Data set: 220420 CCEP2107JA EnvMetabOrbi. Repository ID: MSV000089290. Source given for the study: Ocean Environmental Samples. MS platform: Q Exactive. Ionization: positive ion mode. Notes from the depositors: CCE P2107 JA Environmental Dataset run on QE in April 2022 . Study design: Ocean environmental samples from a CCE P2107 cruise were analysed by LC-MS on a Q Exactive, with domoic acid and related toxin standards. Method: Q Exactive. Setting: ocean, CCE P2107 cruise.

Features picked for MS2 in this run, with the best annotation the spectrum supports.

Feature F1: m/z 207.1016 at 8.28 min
85.0285: 246 <C4H5O2+ (C8H10O lost)>
91.0544: 152 <C7H7+ (C5H8O3 lost)>
93.0700: 138 <C7H9+ (C5H6O3 lost)>
105.0700: 185 <C8H9+ (C4H6O3 lost)>
107.0856: 121 <C8H11+ (C4H4O3 lost)>
109.1013: 133 <C8H13+ (C4H2O3 lost)>
119.0856: 260 <C9H11+ (C3H4O3 lost)>
123.0804: 130 <C8H11O+ (C4H4O2 lost)>
123.1169: 178 <C9H15+ (C3O3 lost)>
133.1013: 190 <C10H13+ (C2H2O3 lost)>
143.0858: 131 <C11H11+ (CH2O2 + H2O lost)>
147.0806: 621 <C10H11O+ (C2H4O2 lost)>
147.1168: 161
149.0962: 132 <C10H13O+ (C2H2O2 lost)>
151.1119: 188 <C10H15O+ (C2O2 lost)>
161.0964: 224 <C11H13O+ (CH2O2 lost)>
165.0548: 202 <C9H9O3+ (C3H6 lost)>
165.0911: 142 <C10H13O2+ (C2H2O lost)>
165.1276: 111
189.0909: 130 <C12H13O2+ (H2O lost)>
189.1275: 146
207.1018: 999 <precursor>
Result: Composition C12H15O3+; not identified further. Confidence 0.99.

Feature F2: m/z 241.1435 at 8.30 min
93.0700: 213 <C7H9+ (C6H12O4 lost)>
95.0856: 147 <C7H11+ (C6H10O4 lost)>
105.0700: 148 <C8H9+ (C5H12O4 lost)>
107.0856: 351 <C8H11+ (C5H10O4 lost)>
119.0856: 194 <C9H11+ (C4H10O4 lost)>
121.1013: 999 <C9H13+ (C4H8O4 lost)>
123.0805: 143 <C8H11O+ (C5H10O3 lost)>
125.0962: 352
131.0857: 423 <C10H11+ (C3H10O4 lost)>
135.1169: 950 <C10H15+ (C3H6O4 lost)>
145.1013: 503 <C11H13+ (C2H8O4 lost)>
149.0964: 395 <C10H13O+ (C3H8O3 lost)>
163.1119: 675 <C11H15O+ (C2H6O3 lost)>
165.0914: 137 <C10H13O2+ (C3H8O2 lost)>
167.0706: 140 <C9H11O3+ (C4H10O lost)>
167.1070: 135 <C10H15O2+ (C3H6O2 lost)>
177.1277: 206 <C12H17O+ (CH2O2 + H2O lost)>
181.1224: 348 <C11H17O2+ (C2H4O2 lost)>
191.1070: 193 <C12H15O2+ (CH6O2 lost)>
205.1225: 543 <C13H17O2+ (2 H2O lost)>
223.1331: 491 <C13H19O3+ (H2O lost)>
241.1432: 638 <precursor>
Result: Level 3: related to the [M+H]+ ion of 12-hydroxyjasmonic acid, O=C(O)CC1CCC(=O)C1CC=CCCO, with +CH2 (+14.0157 Da). So [M+H]+ of C13H20O4. The formula is firmer than the structure.

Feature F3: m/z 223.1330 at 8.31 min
79.0545: 215 <C6H7+ (C7H12O3 lost)>
91.0543: 122 <C7H7+ (C6H12O3 lost)>
93.0700: 376 <C7H9+ (C6H10O3 lost)>
105.0700: 209 <C8H9+ (C5H10O3 lost)>
107.0493: 174 <C7H7O+ (C6H12O2 lost)>
107.0856: 259 <C8H11+ (C5H8O3 lost)>
119.0856: 144 <C9H11+ (C4H8O3 lost)>
121.0649: 221 <C8H9O+ (C5H10O2 lost)>
121.1013: 468 <C9H13+ (C4H6O3 lost)>
131.0857: 899 <C10H11+ (C3H8O3 lost)>
135.0442: 130 <C8H7O2+ (C5H12O lost)>
135.1169: 186
139.0755: 129
145.1013: 999 <C11H13+ (C2H6O3 lost)>
147.0805: 110 <C10H11O+ (C3H8O2 lost)>
149.0963: 843 <C10H13O+ (C3H6O2 lost)>
163.1119: 823 <C11H15O+ (C2H4O2 lost)>
167.0706: 132 <C9H11O3+ (C4H8 lost)>
181.0862: 156
191.1068: 481 <C12H15O2+ (CH4O lost)>
205.1226: 300 <C13H17O2+ (H2O lost)>
223.1330: 924 <precursor>
Result: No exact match. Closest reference: Methyl jasmonate, CCC=CCC1C(=O)CCC1CC(=O)OC ([M+H]+ 225.1485), shifted by -2.0157 (-H2). Likely C13H18O3, observed as [M+H]+. Reads as two fewer hydrogens (one more ring or double bond). The formula is firmer than the structure. Possibly an in-source product of F2.

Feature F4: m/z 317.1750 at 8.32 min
105.0700: 46 <C8H9+>
107.0856: 64 <C8H11+>
119.0857: 53 <C9H11+ (C10H14O4 lost)>
121.1013: 58 <C9H13+ (C10H12O4 lost)>
133.0650: 54 <C9H9O+ (C10H16O3 lost)>
133.1013: 238 <C10H13+ (C9H12O4 lost)>
137.0599: 55 <C8H9O2+ (C11H16O2 lost)>
155.0705: 147 <C8H11O3+ (C11H14O lost)>
155.0856: 47 <C12H11+ (C7H14O4 lost)>
163.1118: 61 <C11H15O+ (C8H10O3 lost)>
175.1120: 999 <C12H15O+ (C7H10O3 lost)>
183.0659: 52 <C9H11O4+ (C10H14 lost)>
194.0898: 44
195.1169: 60 <C15H15+ (C4H10O4 lost)>
197.1327: 478 <C15H17+ (C4H8O4 lost)>
208.1055: 43
239.1438: 128 <C17H19O+ (C2H6O3 lost)>
257.1539: 438 <C17H21O2+ (C2H4O2 lost)>
268.1264: 47
281.1529: 46 <C19H21O2+ (2 H2O lost)>
299.1643: 101 <C19H23O3+ (H2O lost)>
317.1747: 180 <precursor>
Result: Composition C19H25O4+; not identified further. Confidence 1.00.

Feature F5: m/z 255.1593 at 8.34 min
95.0856: 56 <C7H11+ (C7H12O4 lost)>
107.0857: 36
109.1013: 194 <C8H13+ (C6H10O4 lost)>
111.0805: 41 <C7H11O+ (C7H12O3 lost)>
121.1012: 27
123.0805: 23
123.1169: 24
125.0962: 51 <C8H13O+ (C6H10O3 lost)>
135.0806: 52 <C9H11O+ (C5H12O3 lost)>
135.1168: 25
137.0962: 81 <C9H13O+ (C5H10O3 lost)>
139.0755: 144 <C8H11O2+ (C6H12O2 lost)>
149.1327: 138 <C11H17+ (C3H6O4 lost)>
151.1121: 23
151.1483: 123 <C11H19+ (C3H4O4 lost)>
153.0913: 30
167.1432: 91 <C11H19O+ (C3H4O3 lost)>
175.1483: 24
191.1432: 47 <C13H19O+ (CH2O2 + H2O lost)>
193.1590: 40 <C13H21O+ (CH2O3 lost)>
195.1381: 999 <C12H19O2+ (C2H4O2 lost)>
255.1601: 95 <precursor>
Result: Composition C14H23O4+; not identified further. Confidence 0.99.

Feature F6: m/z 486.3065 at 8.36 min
83.0856: 63 <C6H11+>
93.0699: 68 <C7H9+>
107.0856: 222 <C8H11+>
121.1013: 74 <C9H13+>
123.1169: 304 <C9H15+>
125.0960: 83 <C8H13O+>
133.1013: 78 <C10H13+>
139.0756: 132 <C8H11O2+>
149.1325: 65 <C11H17+>
151.1119: 154 <C10H15O+>
153.0912: 706 <C9H13O2+>
163.1481: 75 <C12H19+>
169.1225: 999 <C10H17O2+>
171.1021: 95 <C9H15O3+>
179.1068: 199 <C11H15O2+>
195.1382: 129 <C12H19O2+>
197.1174: 169 <C11H17O3+>
209.1538: 209 <C13H21O2+>
215.1279: 233 <C11H19O4+>
235.1692: 66 <C15H23O2+>
253.1798: 200 <C15H25O3+>
271.1906: 97 <C15H27O4+>
Result: Composition C25H44NO8+; not identified further. Confidence 0.98.

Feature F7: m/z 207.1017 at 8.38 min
91.0542: 163 <C7H7+ (C5H8O3 lost)>
93.0699: 284 <C7H9+ (C5H6O3 lost)>
95.0857: 237 <C7H11+ (C5H4O3 lost)>
105.0699: 242 <C8H9+ (C4H6O3 lost)>
107.0858: 144 <C8H11+ (C4H4O3 lost)>
111.0806: 132 <C7H11O+ (C5H4O2 lost)>
119.0857: 422 <C9H11+ (C3H4O3 lost)>
123.0805: 339 <C8H11O+ (C4H4O2 lost)>
133.1012: 332 <C10H13+ (C2H2O3 lost)>
139.0754: 177 <C8H11O2+ (C4H4O lost)>
143.0855: 119 <C11H11+ (CH2O2 + H2O lost)>
147.0806: 713 <C10H11O+ (C2H4O2 lost)>
147.1169: 182
149.0965: 129 <C10H13O+ (C2H2O2 lost)>
151.1120: 674 <C10H15O+ (C2O2 lost)>
161.0962: 275 <C11H13O+ (CH2O2 lost)>
161.1325: 179
165.0913: 260 <C10H13O2+ (C2H2O lost)>
165.1279: 195
189.0909: 163 <C12H13O2+ (H2O lost)>
189.1275: 323
207.1016: 999 <precursor>
Result: Composition C12H15O3+; not identified further. Confidence 0.99.

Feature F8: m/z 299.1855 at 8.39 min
79.0544: 29
83.0857: 43 <C6H11+>
93.0700: 259 <C7H9+>
95.0492: 22
107.0492: 162 <C7H7O+ (C9H20O4 lost)>
121.0649: 149 <C8H9O+ (C8H18O4 lost)>
123.0441: 166 <C7H7O2+ (C9H20O3 lost)>
125.0598: 117 <C7H9O2+ (C9H18O3 lost)>
139.0754: 86 <C8H11O2+ (C8H16O3 lost)>
149.0599: 272 <C9H9O2+ (C7H18O3 lost)>
153.0911: 413 <C9H13O2+ (C7H14O3 lost)>
167.0704: 232 <C9H11O3+ (C7H16O2 lost)>
181.0860: 999 <C10H13O3+ (C6H14O2 lost)>
185.0808: 37
199.0965: 190 <C10H15O4+ (C6H12O lost)>
Result: Composition C16H27O5+; not identified further. Confidence 0.99.

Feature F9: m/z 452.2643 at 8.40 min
83.0493: 122 <C5H7O+>
117.0100: 98
119.0857: 82 <C9H11+>
133.1012: 83 <C10H13+>
147.0806: 151 <C10H11O+>
151.1118: 63 <C10H15O+>
161.0963: 79 <C11H13O+>
165.0314: 177
165.0911: 114 <C10H13O2+>
166.0347: 71
175.0156: 192
176.0190: 88
189.0915: 70 <C12H13O2+>
207.1017: 999 <C12H15O3+>
211.1325: 65 <C12H19O3+>
225.1119: 140 <C12H17O4+>
276.0714: 66
331.1299: 105
332.1342: 394
378.0947: 163
395.1023: 85
396.1054: 357
Result: Likely formula C24H34O7 ([M+NH4]+, ion C24H38NO7+). Confidence 0.92.

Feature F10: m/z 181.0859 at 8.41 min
79.0545: 136 <C6H7+ (C4H6O3 lost)>
81.0337: 31
91.0543: 83 <C7H7+ (C3H6O3 lost)>
93.0700: 999 <C7H9+ (C3H4O3 lost)>
95.0492: 40 <C6H7O+ (C4H6O2 lost)>
103.0543: 63 <C8H7+ (C2H6O3 lost)>
105.0700: 91 <C8H9+ (C2H4O3 lost)>
107.0492: 879 <C7H7O+ (C3H6O2 lost)>
111.0805: 36
121.0649: 581 <C8H9O+ (C2H4O2 lost)>
139.0754: 52 <C8H11O2+ (C2H2O lost)>
149.0598: 208 <C9H9O2+ (CH4O lost)>
153.0911: 57 <C9H13O2+ (CO lost)>
181.0860: 79 <precursor>
Result: Composition C10H13O3+; not identified further. Confidence 1.00. Possibly an in-source product of F8.

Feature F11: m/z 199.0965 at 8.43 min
79.0545: 210 <C6H7+ (C4H8O4 lost)>
81.0337: 29
85.0286: 33
91.0543: 57 <C7H7+ (C3H8O4 lost)>
93.0700: 999 <C7H9+ (C3H6O4 lost)>
95.0492: 168 <C6H7O+ (C4H8O3 lost)>
97.0649: 67 <C6H9O+ (C4H6O3 lost)>
103.0543: 64 <C8H7+ (C2H8O4 lost)>
105.0336: 27
105.0700: 68 <C8H9+ (C2H6O4 lost)>
107.0492: 674 <C7H7O+ (C3H8O3 lost)>
111.0805: 56 <C7H11O+ (C3H4O3 lost)>
121.0649: 686 <C8H9O+ (C2H6O3 lost)>
123.0441: 677 <C7H7O2+ (C3H8O2 lost)>
125.0598: 544 <C7H9O2+ (C3H6O2 lost)>
139.0755: 286 <C8H11O2+ (C2H4O2 lost)>
149.0599: 392 <C9H9O2+ (CH6O2 lost)>
153.0912: 198 <C9H13O2+ (CH2O2 lost)>
167.0704: 274 <C9H11O3+ (CH4O lost)>
181.0860: 155 <C10H13O3+ (H2O lost)>
185.0809: 23
Result: Composition C10H15O4+; not identified further. Confidence 1.00. Co-elutes with F8, which gives this ion as a fragment: possibly formed in the source.

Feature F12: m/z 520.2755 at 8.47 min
79.0544: 115 <C6H7+>
89.0598: 265 <C4H9O2+>
91.0543: 226 <C7H7+>
93.0700: 319 <C7H9+>
95.0492: 178 <C6H7O+>
97.0650: 109 <C6H9O+>
107.0492: 324 <C7H7O+>
109.0649: 295 <C7H9O+>
121.0648: 370 <C8H9O+>
123.0442: 294 <C7H7O2+>
123.0804: 123 <C8H11O+>
125.0597: 210 <C7H9O2+>
137.0597: 226 <C8H9O2+>
139.0755: 890 <C8H11O2+>
149.0600: 227 <C9H9O2+>
155.0705: 487 <C8H11O3+>
165.0549: 154 <C9H9O3+>
167.0705: 999 <C9H11O3+>
169.0862: 389 <C9H13O3+>
181.0859: 261 <C10H13O3+>
183.0653: 298 <C9H11O4+>
199.0967: 720 <C10H15O4+>
Result: Likely formula C24H38O11 ([M+NH4]+, ion C24H42NO11+). Confidence 0.95.

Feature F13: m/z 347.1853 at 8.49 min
107.0856: 106 <C8H11+>
121.1013: 269 <C9H13+>
133.1015: 146 <C10H13+>
135.0804: 95 <C9H11O+>
145.1014: 104 <C11H13+>
149.0961: 102 <C10H13O+ (C10H14O4 lost)>
157.1013: 95 <C12H13+ (C8H14O5 lost)>
159.1171: 187 <C12H15+ (C8H12O5 lost)>
161.1327: 148 <C12H17+ (C8H10O5 lost)>
171.1168: 94 <C13H15+ (C7H12O5 lost)>
199.1481: 99 <C15H19+ (C5H8O5 lost)>
205.1218: 107 <C13H17O2+ (C7H10O3 lost)>
221.1539: 193 <C14H21O2+ (C6H6O3 lost)>
229.1226: 108 <C15H17O2+ (C5H10O3 lost)>
241.1582: 101 <C17H21O+ (C3H6O4 lost)>
245.1544: 106 <C16H21O2+ (C4H6O3 lost)>
259.1695: 98 <C17H23O2+ (C3H4O3 lost)>
269.1537: 118 <C18H21O2+ (C2H6O3 lost)>
287.1640: 154 <C18H23O3+ (C2H4O2 lost)>
301.1799: 116 <C19H25O3+ (CH2O2 lost)>
329.1752: 273 <C20H25O4+ (H2O lost)>
347.1842: 999 <precursor>
Result: Composition C20H27O5+; not identified further. Confidence 1.00.

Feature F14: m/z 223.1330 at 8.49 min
93.0700: 310 <C7H9+ (C6H10O3 lost)>
95.0854: 227 <C7H11+ (C6H8O3 lost)>
99.0442: 264
105.0699: 232 <C8H9+ (C5H10O3 lost)>
107.0856: 512 <C8H11+ (C5H8O3 lost)>
119.0855: 244 <C9H11+ (C4H8O3 lost)>
121.0648: 279 <C8H9O+ (C5H10O2 lost)>
121.1012: 517 <C9H13+ (C4H6O3 lost)>
123.0804: 225 <C8H11O+ (C5H8O2 lost)>
131.0856: 732 <C10H11+ (C3H8O3 lost)>
135.0806: 256
135.1167: 246
137.0961: 184
145.1014: 747 <C11H13+ (C2H6O3 lost)>
149.0236: 288
149.0963: 999 <C10H13O+ (C3H6O2 lost)>
163.0755: 225 <C10H11O2+ (C3H8O lost)>
163.1120: 964 <C11H15O+ (C2H4O2 lost)>
165.0911: 248 <C10H13O2+ (C3H6O lost)>
191.1069: 538 <C12H15O2+ (CH4O lost)>
205.1225: 555 <C13H17O2+ (H2O lost)>
223.1328: 895 <precursor>
Result: Level 3: related to the [M+H]+ ion of Methyl jasmonate, CCC=CCC1C(=O)CCC1CC(=O)OC, with -H2 (-2.0157 Da). Formula C13H18O3, [M+H]+. The formula is firmer than the structure.

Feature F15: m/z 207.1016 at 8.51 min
91.0543: 103 <C7H7+ (C5H8O3 lost)>
93.0700: 59 <C7H9+ (C5H6O3 lost)>
105.0700: 128 <C8H9+ (C4H6O3 lost)>
107.0856: 50 <C8H11+ (C4H4O3 lost)>
119.0856: 234 <C9H11+ (C3H4O3 lost)>
133.1012: 157 <C10H13+ (C2H2O3 lost)>
137.0598: 40 <C8H9O2+ (C4H6O lost)>
143.0857: 91 <C11H11+ (CH2O2 + H2O lost)>
147.0805: 465 <C10H11O+ (C2H4O2 lost)>
147.1169: 114
149.0964: 68 <C10H13O+ (C2H2O2 lost)>
151.0755: 168 <C9H11O2+ (C3H4O lost)>
161.0963: 159 <C11H13O+ (CH2O2 lost)>
161.1327: 49
165.0548: 64 <C9H9O3+ (C3H6 lost)>
165.0915: 70 <C10H13O2+ (C2H2O lost)>
175.1121: 46
179.1068: 47 <C11H15O2+ (CO lost)>
183.1013: 50
189.0911: 75 <C12H13O2+ (H2O lost)>
189.1274: 52
207.1017: 999 <precursor>
Result: Composition C12H15O3+; not identified further. Confidence 1.00.

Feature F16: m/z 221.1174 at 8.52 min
91.0543: 275 <C7H7+ (C6H10O3 lost)>
93.0700: 134 <C7H9+ (C6H8O3 lost)>
95.0492: 117 <C6H7O+ (C7H10O2 lost)>
99.0443: 187 <C5H7O2+ (C8H10O lost)>
105.0700: 358 <C8H9+ (C5H8O3 lost)>
119.0857: 570 <C9H11+ (C4H6O3 lost)>
121.1012: 261 <C9H13+ (C4H4O3 lost)>
133.1012: 600 <C10H13+ (C3H4O3 lost)>
143.0855: 373 <C11H11+ (C2H6O3 lost)>
147.0806: 550 <C10H11O+ (C3H6O2 lost)>
147.1172: 120 <C11H15+ (C2H2O3 lost)>
161.0963: 816 <C11H13O+ (C2H4O2 lost)>
161.1327: 426
163.1118: 129 <C11H15O+ (C2H2O2 lost)>
165.0552: 118 <C9H9O3+ (C4H8 lost)>
175.1117: 163 <C12H15O+ (CH2O2 lost)>
175.1484: 116
179.1067: 185 <C11H15O2+ (C2H2O lost)>
189.0911: 366 <C12H13O2+ (CH4O lost)>
203.1066: 191 <C13H15O2+ (H2O lost)>
203.1431: 242
221.1174: 999 <precursor>
Result: Composition C13H17O3+; not identified further. Confidence 1.00.

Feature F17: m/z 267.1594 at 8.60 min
81.0701: 138 <C6H9+ (C9H14O4 lost)>
95.0856: 138 <C7H11+ (C8H12O4 lost)>
99.0441: 171 <C5H7O2+ (C10H16O2 lost)>
107.0858: 136 <C8H11+ (C7H12O4 lost)>
109.0649: 132 <C7H9O+ (C8H14O3 lost)>
119.0857: 166 <C9H11+ (C6H12O4 lost)>
121.1013: 151 <C9H13+ (C6H10O4 lost)>
123.0807: 125 <C8H11O+ (C7H12O3 lost)>
133.1012: 177 <C10H13+ (C5H10O4 lost)>
147.1169: 182 <C11H15+ (C4H8O4 lost)>
149.0963: 123 <C10H13O+ (C5H10O3 lost)>
165.0911: 174 <C10H13O2+ (C5H10O2 lost)>
175.1120: 445 <C12H15O+ (C3H8O3 lost)>
189.1277: 208 <C13H17O+ (C2H6O3 lost)>
193.1224: 189 <C12H17O2+ (C3H6O2 lost)>
203.1432: 210 <C14H19O+ (CH2O2 + H2O lost)>
207.1380: 163 <C13H19O2+ (C2H4O2 lost)>
221.1536: 145 <C14H21O2+ (CH2O2 lost)>
231.1385: 127 <C15H19O2+ (2 H2O lost)>
235.1332: 999 <C14H19O3+ (CH4O lost)>
249.1487: 189 <C15H21O3+ (H2O lost)>
267.1595: 250 <precursor>
Result: Composition C15H23O4+; not identified further. Confidence 1.00.

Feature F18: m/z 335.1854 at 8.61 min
95.0856: 84 <C7H11+>
97.0285: 515 <C5H5O2+>
107.0857: 120 <C8H11+>
109.1013: 101 <C8H13+>
119.0857: 91 <C9H11+>
121.1012: 86 <C9H13+>
129.0547: 89 <C6H9O3+>
133.1014: 93 <C10H13+>
145.1013: 85 <C11H13+ (C8H14O5 lost)>
149.0600: 157 <C9H9O2+ (C10H18O3 lost)>
149.0963: 83 <C10H13O+ (C9H14O4 lost)>
205.1222: 205 <C13H17O2+ (C6H10O3 lost)>
219.1015: 150 <C13H15O3+ (C6H12O2 lost)>
233.1174: 880 <C14H17O3+ (C5H10O2 lost)>
243.1392: 79
257.1531: 93 <C17H21O2+ (C2H6O3 lost)>
285.1486: 76 <C18H21O3+ (CH6O2 lost)>
303.1593: 231 <C18H23O4+ (CH4O lost)>
317.1741: 138 <C19H25O4+ (H2O lost)>
317.2108: 95
318.1773: 85
335.1839: 999 <precursor>
Result: Composition C19H27O5+; not identified further. Confidence 1.00.

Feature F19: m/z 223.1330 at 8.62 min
79.0545: 161 <C6H7+ (C7H12O3 lost)>
91.0543: 123 <C7H7+ (C6H12O3 lost)>
93.0701: 258 <C7H9+ (C6H10O3 lost)>
105.0701: 200 <C8H9+ (C5H10O3 lost)>
107.0492: 128 <C7H7O+ (C6H12O2 lost)>
107.0857: 361 <C8H11+ (C5H8O3 lost)>
117.0700: 85 <C9H9+ (C4H10O3 lost)>
119.0856: 127 <C9H11+ (C4H8O3 lost)>
121.0650: 217 <C8H9O+ (C5H10O2 lost)>
121.1013: 405 <C9H13+ (C4H6O3 lost)>
131.0857: 999 <C10H11+ (C3H8O3 lost)>
135.0806: 102
135.1170: 128
145.1014: 842 <C11H13+ (C2H6O3 lost)>
149.0234: 94
149.0963: 998 <C10H13O+ (C3H6O2 lost)>
163.1119: 601 <C11H15O+ (C2H4O2 lost)>
167.0703: 118 <C9H11O3+ (C4H8 lost)>
191.1068: 326 <C12H15O2+ (CH4O lost)>
195.1154: 161
205.1226: 250 <C13H17O2+ (H2O lost)>
223.1328: 340 <precursor>
Result: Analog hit: Methyl jasmonate | CCC=CCC1C(=O)CCC1CC(=O)OC | [M+H]+ | delta -2.0157 | -H2. So [M+H]+ of C13H18O3. Most simply two fewer hydrogens (one more ring or double bond), position undetermined. The scaffold is a hypothesis.

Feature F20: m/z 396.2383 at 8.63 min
81.0702: 73 <C6H9+>
83.0494: 855 <C5H7O+>
93.0701: 131 <C7H9+>
95.0493: 517 <C6H7O+>
95.0856: 281 <C7H11+>
107.0857: 131 <C8H11+>
115.0756: 89 <C6H11O2+>
121.1013: 297 <C9H13+>
123.0806: 157 <C8H11O+>
137.0963: 155 <C9H13O+>
139.1119: 333 <C9H15O+>
140.1071: 73 <C8H14NO+>
143.0706: 94 <C7H11O3+>
156.1385: 86 <C9H18NO+>
163.1120: 105 <C11H15O+>
165.0913: 999 <C10H13O2+>
179.1433: 272 <C12H19O+>
214.1442: 73 <C11H20NO3+ (C10H14O3 lost)>
360.2181: 87 <C21H30NO4+ (2 H2O lost)>
361.2019: 69 <C21H29O5+ (H2O + NH3 lost)>
378.2280: 254 <C21H32NO5+ (H2O lost)>
396.2401: 160 <precursor>
Result: Composition C21H34NO6+; not identified further. Confidence 1.00.

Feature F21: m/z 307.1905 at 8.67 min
95.0856: 212 <C7H11+>
99.0442: 999 <C5H7O2+>
107.0859: 255 <C8H11+>
109.0649: 283 <C7H9O+ (C11H18O3 lost)>
109.1013: 295 <C8H13+ (C10H14O4 lost)>
119.0857: 252 <C9H11+ (C9H16O4 lost)>
121.1015: 251 <C9H13+ (C9H14O4 lost)>
133.1013: 275 <C10H13+ (C8H14O4 lost)>
135.0805: 233 <C9H11O+ (C9H16O3 lost)>
145.1013: 271 <C11H13+ (C7H14O4 lost)>
159.1171: 255 <C12H15+ (C6H12O4 lost)>
175.1118: 243 <C12H15O+ (C6H12O3 lost)>
187.1121: 267 <C13H15O+ (C5H12O3 lost)>
203.1431: 255 <C14H19O+ (C4H8O3 lost)>
205.1227: 225 <C13H17O2+ (C5H10O2 lost)>
215.1075: 241
233.1177: 226 <C14H17O3+ (C4H10O lost)>
233.1533: 251 <C15H21O2+ (C3H6O2 lost)>
247.1322: 229 <C15H19O3+ (C3H8O lost)>
271.1692: 209 <C18H23O2+ (2 H2O lost)>
289.1801: 603 <C18H25O3+ (H2O lost)>
307.1906: 849 <precursor>
Result: Composition C18H27O4+; not identified further. Confidence 1.00.

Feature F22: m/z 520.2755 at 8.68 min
79.0545: 215 <C6H7+>
81.0702: 185 <C6H9+>
89.0598: 156 <C4H9O2+>
91.0544: 358 <C7H7+>
93.0700: 324 <C7H9+>
95.0492: 228 <C6H7O+>
107.0494: 267 <C7H7O+>
109.0650: 446 <C7H9O+>
121.0649: 301 <C8H9O+>
125.0599: 171 <C7H9O2+>
137.0598: 401 <C8H9O2+>
139.0755: 433 <C8H11O2+>
149.0605: 207 <C9H9O2+>
151.0760: 164 <C9H11O2+>
155.0705: 711 <C8H11O3+>
165.0549: 376 <C9H9O3+>
167.0706: 999 <C9H11O3+>
169.0862: 642 <C9H13O3+>
181.0863: 189 <C10H13O3+>
183.0653: 385 <C9H11O4+>
199.0963: 382 <C10H15O4+>
215.0910: 537 <C10H15O5+>
Result: Tentative composition C24H42NO11+. Confidence 0.81.

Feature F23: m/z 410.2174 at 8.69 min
81.0700: 39
91.0543: 115 <C7H7+>
93.0700: 41 <C7H9+>
95.0493: 40
109.0650: 90 <C7H9O+>
123.0442: 46 <C7H7O2+>
133.1013: 91 <C10H13+>
137.0598: 184 <C8H9O2+>
147.1169: 38
151.1119: 117 <C10H15O+>
155.0704: 999 <C8H11O3+>
165.0548: 50 <C9H9O3+>
175.1120: 35
183.0654: 671 <C9H11O4+>
193.1224: 103 <C12H17O2+>
201.0758: 74 <C9H13O5+>
211.1329: 188 <C12H19O3+ (C9H13NO4 lost)>
361.1642: 26
375.1772: 26
375.2220: 27
375.2991: 27
393.3113: 58
Result: Likely formula C21H28O7 ([M+NH4]+, ion C21H32NO7+). Confidence 0.98.

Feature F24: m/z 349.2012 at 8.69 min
95.0857: 246 <C7H11+>
97.0649: 287 <C6H9O+>
107.0493: 263 <C7H7O+>
107.0856: 143 <C8H11+>
109.0651: 132 <C7H9O+>
109.1014: 116 <C8H13+>
113.0962: 563 <C7H13O+>
121.1012: 125 <C9H13+>
123.0807: 122 <C8H11O+>
133.1013: 141 <C10H13+>
135.0807: 147 <C9H11O+>
145.1012: 137 <C11H13+>
149.0962: 136 <C10H13O+>
155.1068: 999 <C9H15O2+ (C11H14O3 lost)>
159.1169: 142 <C12H15+ (C8H14O5 lost)>
229.1231: 127 <C15H17O2+ (C5H12O3 lost)>
271.1705: 149
285.1856: 216 <C19H25O2+ (CH2O2 + H2O lost)>
303.1962: 113 <C19H27O3+ (CH2O2 lost)>
313.1808: 257 <C20H25O3+ (2 H2O lost)>
331.1906: 367 <C20H27O4+ (H2O lost)>
349.2010: 679 <precursor>
Result: Likely formula C20H28O5 ([M+H]+, ion C20H29O5+). Confidence 0.84.

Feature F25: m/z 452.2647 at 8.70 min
83.0494: 42 <C5H7O+>
109.0649: 37
119.0857: 55 <C9H11+>
123.0441: 40 <C7H7O2+>
125.0599: 83 <C7H9O2+>
131.0854: 40
133.1014: 67 <C10H13+>
137.0597: 42 <C8H9O2+>
143.0858: 36
147.0806: 101 <C10H11O+>
151.1121: 52 <C10H15O+>
155.0703: 38
161.0961: 65 <C11H13O+>
165.0913: 205 <C10H13O2+>
179.1068: 77 <C11H15O2+>
189.0910: 48 <C12H13O2+>
193.1225: 57 <C12H17O2+>
207.1018: 999 <C12H15O3+>
211.1322: 43 <C12H19O3+>
225.1120: 177 <C12H17O4+>
399.2163: 47 <C24H31O5+ (2 H2O + NH3 lost)>
417.2303: 123
Result: Likely formula C24H34O7 ([M+NH4]+, ion C24H38NO7+). Confidence 0.99.
